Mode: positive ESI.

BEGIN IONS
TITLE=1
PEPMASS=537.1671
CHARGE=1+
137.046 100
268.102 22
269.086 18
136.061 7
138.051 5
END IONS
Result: Ion formula C20H25N8O10+; adduct and structure open. Likely class: Purine nucleosides. Confidence 0.91. RT 40 s.
Candidates for C10H12N4O5 [2M+H]+, with the chance of each: Inosine, O=c1nc[nH]c2c1ncn2C1OC(CO)C(O)C1O 30%; something else 70%

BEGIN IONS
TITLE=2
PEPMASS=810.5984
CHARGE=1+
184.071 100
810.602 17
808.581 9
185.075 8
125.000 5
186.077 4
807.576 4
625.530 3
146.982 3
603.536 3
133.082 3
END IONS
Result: Ion formula C46H85NO8P+; adduct and structure open. Likely class: Glycerophospholipids. Confidence 1.00. RT 855 s.

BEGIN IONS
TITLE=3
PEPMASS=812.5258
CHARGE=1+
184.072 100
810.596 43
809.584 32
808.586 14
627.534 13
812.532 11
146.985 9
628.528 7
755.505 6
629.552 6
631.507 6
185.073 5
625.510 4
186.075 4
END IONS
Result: Ion formula C45H76NNaO8P+; adduct and structure open. Likely class: Glycerophospholipids. Another ion of the same compound would help confirm this. Confidence 0.92. RT 619 s.
Peak assignments: 146.985: C4H4O4P+

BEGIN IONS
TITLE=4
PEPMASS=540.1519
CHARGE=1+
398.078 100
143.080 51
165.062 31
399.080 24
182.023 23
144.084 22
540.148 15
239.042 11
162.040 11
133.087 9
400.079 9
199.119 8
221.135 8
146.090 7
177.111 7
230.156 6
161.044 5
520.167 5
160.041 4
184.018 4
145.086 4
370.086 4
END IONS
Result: [M+Na]+ of C23H27N5O7S. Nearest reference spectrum piperacillin, CCN1CCN(C(=O)NC(C(=O)NC2C(=O)N3C2SC(C)(C)C3C(=O)O)c2ccccc2)C(=O)C1=O; the fit is partial, so an isomer is as likely. Class: Organic acids and derivatives / Carboxylic acids and derivatives. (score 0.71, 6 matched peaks). RT 300 s.

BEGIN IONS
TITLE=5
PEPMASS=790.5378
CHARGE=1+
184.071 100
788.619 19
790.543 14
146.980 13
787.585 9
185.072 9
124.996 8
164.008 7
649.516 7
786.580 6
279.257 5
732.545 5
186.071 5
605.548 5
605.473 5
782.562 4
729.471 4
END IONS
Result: Ion formula C45H77NO8P+; adduct and structure open. Likely class: Glycerophospholipids. Confidence 0.99. RT 608 s.

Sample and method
Organism or sample type: Homo sapiens
Mass spectrometer: maXis
Study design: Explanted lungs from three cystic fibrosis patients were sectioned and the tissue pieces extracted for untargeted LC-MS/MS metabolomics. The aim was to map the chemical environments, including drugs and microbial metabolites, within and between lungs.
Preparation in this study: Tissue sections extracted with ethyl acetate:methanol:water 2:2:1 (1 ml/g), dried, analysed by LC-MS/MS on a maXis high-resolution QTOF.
Material: lung tissue
Clinical group: cystic fibrosis
Extract: ethyl acetate:methanol:water 2:2:1
Study: Cystic Fibrosis Human lung tissue
Accession: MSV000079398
